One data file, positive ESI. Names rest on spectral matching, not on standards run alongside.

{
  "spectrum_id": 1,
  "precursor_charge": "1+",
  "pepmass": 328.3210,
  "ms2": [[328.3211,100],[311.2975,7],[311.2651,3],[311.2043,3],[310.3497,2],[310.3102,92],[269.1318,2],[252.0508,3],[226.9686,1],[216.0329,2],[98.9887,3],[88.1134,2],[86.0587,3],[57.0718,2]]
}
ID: Ion formula C20H42NO2+; adduct and structure open. Eluted at 3.8 min.
Possible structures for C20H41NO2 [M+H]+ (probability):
- 10% N,N-Dimethylsphingosine, CCCCCCCCCCCCCC=CC(O)C(CO)N(C)C
- 4% 6-(tetradecylamino)hexanoic acid, CCCCCCCCCCCCCCNCCCCCC(=O)O
- 86% other
Peak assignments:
- 310.3102 = C20H40NO+ loss of H2O
- 328.3211 = C20H42NO2+ precursor

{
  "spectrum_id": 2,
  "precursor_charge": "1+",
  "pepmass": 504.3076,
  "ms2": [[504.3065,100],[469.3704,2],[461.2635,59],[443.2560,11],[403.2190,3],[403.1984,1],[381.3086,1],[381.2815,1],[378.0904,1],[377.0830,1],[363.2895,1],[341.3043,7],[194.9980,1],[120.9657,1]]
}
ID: C23H48NO7P, seen as [M+Na]+: LPE 18:0. Class: lysophosphatidylethanolamine. Eluted at 2.5 min.
Peak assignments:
- 341.3043 = C21H41O3+
- 461.2635 = C21H43NaO7P+ loss of C2H5N
- 504.3065 = C23H48NNaO7P+ precursor

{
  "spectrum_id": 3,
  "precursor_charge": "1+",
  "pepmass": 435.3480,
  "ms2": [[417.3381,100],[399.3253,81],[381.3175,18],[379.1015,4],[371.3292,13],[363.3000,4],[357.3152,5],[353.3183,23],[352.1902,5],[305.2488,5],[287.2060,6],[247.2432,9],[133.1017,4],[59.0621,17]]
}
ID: Ion formula C27H47O4+; adduct and structure open. Another ion of the same compound would help confirm this. Eluted at 2.2 min.
Peak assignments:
- 133.1017 = C10H13+
- 247.2432 = C18H31+
- 305.2488 = C20H33O2+
- 357.3152 = C25H41O+ loss of C2H6O3
- 371.3292 = C26H43O+ loss of CH2O2 + H2O
- 399.3253 = C27H43O2+ loss of 2 H2O
- 417.3381 = C27H45O3+ loss of H2O

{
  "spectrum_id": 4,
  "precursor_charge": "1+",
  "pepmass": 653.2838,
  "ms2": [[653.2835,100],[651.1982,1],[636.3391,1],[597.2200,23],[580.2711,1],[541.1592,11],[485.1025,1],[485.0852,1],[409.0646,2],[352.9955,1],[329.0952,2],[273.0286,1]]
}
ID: C36H40F3N2O6+ fits the precursor and fragments; [M+H]+ of C36H39F3N2O6. Structure not assigned. Eluted at 3.7 min.
Peak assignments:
- 541.1592 = C28H24F3N2O6+
- 597.2200 = C32H32F3N2O6+ loss of C4H8
- 653.2835 = C36H40F3N2O6+ precursor

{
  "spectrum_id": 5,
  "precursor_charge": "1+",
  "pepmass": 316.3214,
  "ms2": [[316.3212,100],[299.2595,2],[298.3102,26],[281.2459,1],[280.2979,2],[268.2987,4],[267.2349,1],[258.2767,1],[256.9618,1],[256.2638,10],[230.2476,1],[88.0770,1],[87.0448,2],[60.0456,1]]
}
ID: C19H42NO2+; most likely C19H41NO2 as [M+H]+. No structure assigned. Eluted at 2.0 min.
Peak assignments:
- 87.0448 = C4H7O2+
- 256.2638 = C16H34NO+ loss of C3H8O
- 268.2987 = C18H38N+ loss of CH4O2
- 298.3102 = C19H40NO+ loss of H2O
- 316.3212 = C19H42NO2+ precursor

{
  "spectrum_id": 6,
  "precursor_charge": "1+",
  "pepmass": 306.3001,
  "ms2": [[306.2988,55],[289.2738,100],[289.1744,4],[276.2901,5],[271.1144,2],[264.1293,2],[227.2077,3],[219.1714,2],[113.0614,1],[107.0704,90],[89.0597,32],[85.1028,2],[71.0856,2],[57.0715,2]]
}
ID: C17H40NO3+; most likely C17H36O3 as [M+NH4]+. No structure assigned. Likely class: Organooxygen compounds. Eluted at 2.3 min.
Possible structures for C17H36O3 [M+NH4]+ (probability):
- 44% 2-(2-tridecoxyethoxy)ethanol, CCCCCCCCCCCCCOCCOCCO
- 3% 2-[2-(11-methyldodecoxy)ethoxy]ethanol, CC(C)CCCCCCCCCCOCCOCCO
- 53% other
Peak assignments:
- 107.0704 = C4H11O3+
- 289.2738 = C17H37O3+ loss of NH3
- 306.2988 = C17H40NO3+ precursor

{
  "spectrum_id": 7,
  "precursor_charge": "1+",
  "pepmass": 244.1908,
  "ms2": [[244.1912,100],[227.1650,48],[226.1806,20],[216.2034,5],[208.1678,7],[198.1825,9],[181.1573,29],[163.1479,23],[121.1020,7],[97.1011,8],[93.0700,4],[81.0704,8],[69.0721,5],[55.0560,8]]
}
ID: Ion formula C13H26NO3+; adduct and structure open. Likely class: Fatty Acyls. Eluted at 3.3 min.
Possible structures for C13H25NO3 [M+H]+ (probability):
- 11% 13-amino-13-oxotridecanoic acid, NC(=O)CCCCCCCCCCCC(=O)O (in silico)
- 89% other
Peak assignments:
- 81.0704 = C6H9+
- 93.0700 = C7H9+
- 97.1011 = C7H13+
- 121.1020 = C9H13+
- 163.1479 = C12H19+ loss of CH7NO3
- 226.1806 = C13H24NO2+ loss of H2O
- 227.1650 = C13H23O3+ loss of NH3
- 244.1912 = C13H26NO3+ precursor

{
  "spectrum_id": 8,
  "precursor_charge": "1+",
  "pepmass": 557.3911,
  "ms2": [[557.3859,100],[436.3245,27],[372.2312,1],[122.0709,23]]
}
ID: C32H53N4O2S+; most likely C32H53N4O2S as [M]+. No structure assigned. Likely class: Diazines. Eluted at 2.6 min.
Possible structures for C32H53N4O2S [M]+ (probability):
- 12% CCCCCCCCC=CCCCCCCCCCC(=O)OCCc1sc[n+](Cc2cnc(C)nc2N)c1C (in silico)
- 8% CCCCCCCCC=CCCCCCCCCCC(=O)Nc1nc(C)ncc1C[n+]1csc(CCO)c1C (in silico)
- 80% other
Peak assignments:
- 122.0709 = C6H8N3+
- 436.3245 = C26H46NO2S+
- 557.3859 = C32H53N4O2S+ precursor

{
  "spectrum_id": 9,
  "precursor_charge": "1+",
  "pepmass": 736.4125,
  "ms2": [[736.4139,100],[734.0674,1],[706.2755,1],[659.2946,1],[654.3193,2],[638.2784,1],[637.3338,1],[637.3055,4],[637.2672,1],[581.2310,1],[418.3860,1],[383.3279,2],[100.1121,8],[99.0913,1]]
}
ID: C41H51FN9O3+ fits the precursor and fragments; [M+H]+ of C41H50FN9O3. Structure not assigned. Eluted at 2.6 min.
Peak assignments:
- 99.0913 = C5H11N2+
- 100.1121 = C6H14N+
- 581.2310 = C30H28FN9O3+•
- 637.3055 = C35H38FN8O3+ loss of C6H13N
- 654.3193 = C39H39FN8O+•
- 736.4139 = C41H51FN9O3+ precursor

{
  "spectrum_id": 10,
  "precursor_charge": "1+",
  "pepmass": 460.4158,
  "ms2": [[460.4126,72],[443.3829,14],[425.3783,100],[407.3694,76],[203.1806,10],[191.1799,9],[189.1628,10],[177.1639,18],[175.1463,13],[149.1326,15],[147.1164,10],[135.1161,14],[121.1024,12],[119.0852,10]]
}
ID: C30H54NO2+; most likely C30H50O2 as [M+NH4]+. No structure assigned. Likely class: Prenol lipids. Eluted at 3.6 min.
Possible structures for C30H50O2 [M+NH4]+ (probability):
- 21% diepoxysqualene, CC(=CCCC=C(C)CCC=C(C)CCC1OC1(C)C)CCC=C(C)CCC1OC1(C)C
- 4% CC(=CCCC=C(C)CCC1OC1(C)C)CCC=C(C)CCC=C(C)CCC1OC1(C)C
- 3% Lup-20(29)-ene-2alpha,3beta-diol, C=C(C)C1CCC2(C)CCC3(C)C(CCC4C5(C)CC(O)C(O)C(C)(C)C5CCC43C)C12
- 72% other
Peak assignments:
- 119.0852 = C9H11+
- 135.1161 = C10H15+
- 147.1164 = C11H15+
- 149.1326 = C11H17+
- 177.1639 = C13H21+
- 189.1628 = C14H21+
- 191.1799 = C14H23+
- 203.1806 = C15H23+
- 407.3694 = C30H47+ loss of 2 H2O + NH3
- 425.3783 = C30H49O+ loss of H2O + NH3
- 460.4126 = C30H54NO2+ precursor

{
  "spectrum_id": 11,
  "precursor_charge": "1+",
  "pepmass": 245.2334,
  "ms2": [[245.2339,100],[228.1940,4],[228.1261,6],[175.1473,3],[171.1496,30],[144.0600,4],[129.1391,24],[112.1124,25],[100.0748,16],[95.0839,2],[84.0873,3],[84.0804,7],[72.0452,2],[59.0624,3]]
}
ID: C12H28N4O, [M+H]+: N1-acetylspermine or an isomer (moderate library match). CC(=O)NCCCNCCCCNCCCN. Class: Organic acids and derivatives > Carboxylic acids and derivatives. Eluted at 3.0 min.
Peak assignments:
- 72.0452 = C3H6NO+
- 84.0804 = C5H10N+
- 100.0748 = C5H10NO+
- 112.1124 = C7H14N+
- 129.1391 = C7H17N2+
- 171.1496 = C9H19N2O+ loss of C3H10N2
- 245.2339 = C12H29N4O+ precursor

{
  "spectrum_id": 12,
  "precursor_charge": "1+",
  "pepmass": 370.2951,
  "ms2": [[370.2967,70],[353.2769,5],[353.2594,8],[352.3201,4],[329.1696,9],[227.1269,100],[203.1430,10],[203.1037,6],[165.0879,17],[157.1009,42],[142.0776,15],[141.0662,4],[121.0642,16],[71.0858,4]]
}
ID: C21H40NO4+; most likely C21H36O4 as [M+NH4]+. No structure assigned. Eluted at 1.6 min.
Possible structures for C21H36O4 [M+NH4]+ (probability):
- 38% CCCCCCC(C)(C)c1ccc(OCCOCCOCCO)cc1
- 62% other
Peak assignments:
- 71.0858 = C5H11+
- 121.0642 = C8H9O+
- 142.0776 = C11H10+•
- 157.1009 = C12H13+
- 203.1430 = C14H19O+
- 227.1269 = C12H19O4+
- 370.2967 = C21H40NO4+ precursor

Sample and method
Sample origin: Homo sapiens
Material: cultured hepatoma cells
Method: positive mode QTOF lipidomics
Medium: delipidated serum DMEM
Time: 24 h
Genotype: PPP1R3B overexpression
Treatment: oleic acid 200 uM
Strain: HuH-7 Lok
Title: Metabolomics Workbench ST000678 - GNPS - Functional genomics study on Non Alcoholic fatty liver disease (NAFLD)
Keywords: Metabolomics Workbench, ST000678, MS analysis
MassIVE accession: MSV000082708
